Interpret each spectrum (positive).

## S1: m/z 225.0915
81.0701, 8; 91.0543, 15 [C7H7+]; 109.0648, 11 [C7H9O+]; 111.0441, 14 [C6H7O2+]; 119.0492, 23 [C8H7O+]
119.0854, 6; 131.0493, 6 [C9H7O+ loss of C6H6O]; 137.0598, 26 [C8H9O2+ loss of C7H4]; 141.0699, 7 [C11H9+ loss of C4H4O2]; 147.0804, 7
154.0775, 8 [C12H10+•]; 155.0703, 20; 161.0962, 13; 169.0647, 7 [C12H9O+ loss of C3H4O]; 169.1014, 8 [C13H13+ loss of C2O2]
178.0776, 10 [C14H10+•]; 179.0856, 38 [C14H11+ loss of CH2O2]; 179.1065, 7; 181.0648, 9 [C13H9O+ loss of C2H4O]; 182.0726, 23 [C13H10O+•]
184.1332, 9; 189.0910, 9; 197.0597, 11 [C13H9O2+ loss of C2H4]; 197.0961, 23 [C14H13O+ loss of CO]; 207.0806, 21 [C15H11O+ loss of H2O]
207.1015, 9; 210.0676, 26 [C14H10O2+•]; 225.0912, 100 [C15H13O2+ (precursor)]
Interpretation: The ion is C15H13O2+. It comes off at 2.3 min.

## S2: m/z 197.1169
79.0543, 4 [C6H7+]; 81.0312, 32; 81.0699, 5 [C6H9+]; 85.0283, 4; 91.0543, 11 [C7H7+]
93.0699, 14 [C7H9+]; 95.0492, 15 [C6H7O+]; 95.0856, 9 [C7H11+]; 97.0650, 8; 99.0442, 5 [C5H7O2+ loss of C6H10O]
105.0699, 7 [C8H9+ loss of C3H8O3]; 107.0856, 30 [C8H11+ loss of C3H6O3]; 109.0261, 14; 109.0649, 8 [C7H9O+ loss of C4H8O2]; 109.1011, 10 [C8H13+ loss of C3H4O3]
119.0856, 11 [C9H11+ loss of C2H6O3]; 121.0647, 11 [C8H9O+ loss of C3H8O2]; 121.1013, 5; 123.0804, 10; 133.1012, 35 [C10H13+ loss of CH2O2 + H2O]
135.1169, 45 [C10H15+ loss of CH2O3]; 137.0595, 4 [C8H9O2+ loss of C3H8O]; 137.0962, 24 [C9H13O+ loss of C2H4O2]; 139.0752, 10; 151.1117, 10 [C10H15O+ loss of CH2O2]
161.0962, 29 [C11H13O+ loss of 2 H2O]; 179.1067, 100 [C11H15O2+ loss of H2O]; 197.1170, 70 [C11H17O3+ (precursor)]
Interpretation: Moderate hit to Loliolide, CC1(C)CC(O)CC2(C)OC(=O)C=C12; C11H16O3 as [M+H]+. The formula is firmer than the structure. (Benzofurans). It comes off at 2.3 min.

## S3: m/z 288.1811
79.0545, 14 [C6H7+]; 93.0699, 25 [C7H9+]; 95.0491, 19 [C6H7O+]; 97.0648, 33 [C6H9O+]; 105.0699, 15 [C8H9+]
107.0492, 14 [C7H7O+]; 111.0440, 29 [C6H7O2+]; 111.0805, 15 [C7H11O+]; 113.0601, 25 [C6H9O2+]; 121.0649, 16 [C8H9O+]
123.0803, 19; 125.0601, 34 [C7H9O2+]; 131.0855, 15 [C10H11+]; 137.0596, 40 [C8H9O2+]; 139.0753, 63 [C8H11O2+]
155.0701, 21 [C8H11O3+]; 157.1014, 22 [C12H13+]; 167.0704, 46; 171.1169, 17 [C13H15+]; 181.0867, 26
185.0814, 31 [C9H13O4+]; 189.1270, 19 [C13H17O+ loss of CH9NO4]; 193.1224, 20 [C12H17O2+ loss of C2H9NO3]; 217.1221, 42 [C14H17O2+ loss of H9NO3]; 225.0914, 15
235.1331, 100 [C14H19O3+ loss of 2 H2O + NH3]; 253.1441, 69 [C14H21O4+ loss of H2O + NH3]; 271.1537, 19 [C14H23O5+ loss of NH3]
Interpretation: Likely formula C14H22O5 ([M+NH4]+, ion C14H26NO5+). It comes off at 2.4 min.

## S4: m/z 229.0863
81.0702, 2; 83.0492, 2; 93.0700, 1; 97.0649, 2; 101.0598, 10
102.0915, 1; 107.0856, 2; 111.0804, 3; 113.0597, 5 [C6H9O2+]; 119.0856, 7
123.0803, 2; 123.1170, 4; 133.1011, 2; 141.0698, 1; 147.1169, 16
151.1118, 16; 153.0701, 3; 153.0914, 1; 155.0856, 4 [C12H11+ loss of C2H2O3]; 165.0699, 11 [C13H9+ loss of CH2O2 + H2O]
165.1275, 1; 169.1222, 1; 175.1115, 3; 183.0805, 15 [C13H11O+ loss of CH2O2]; 193.1225, 6
211.0755, 100 [C14H11O2+ loss of H2O]; 211.1312, 4; 229.0846, 2 [C14H13O3+ (precursor)]
Interpretation: Likely formula C14H12O3 ([M+H]+, ion C14H13O3+). It comes off at 2.4 min.

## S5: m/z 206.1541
79.0545, 1; 83.0857, 4; 100.1121, 75 [C6H14N+]; 107.0492, 100 [C7H7O+ loss of C6H13N]; 206.1541, 61 [C13H20NO+ (precursor)]
Interpretation: Likely formula C13H19NO ([M+H]+, ion C13H20NO+). Class: Phenols. It comes off at 2.4 min.
Candidates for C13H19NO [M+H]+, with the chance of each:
  2-[(cyclohexylamino)methyl]phenol, Oc1ccccc1CNC1CCCCC1 46%
  none of these 54%

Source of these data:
Sample origin: Marinobacter
Mass spectrometer: Q Exactive
Preparation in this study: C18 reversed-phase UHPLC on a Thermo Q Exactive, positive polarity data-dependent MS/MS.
Treatment: iron 3 mM
Study: Bacterial inhibitory zone exp 20190118
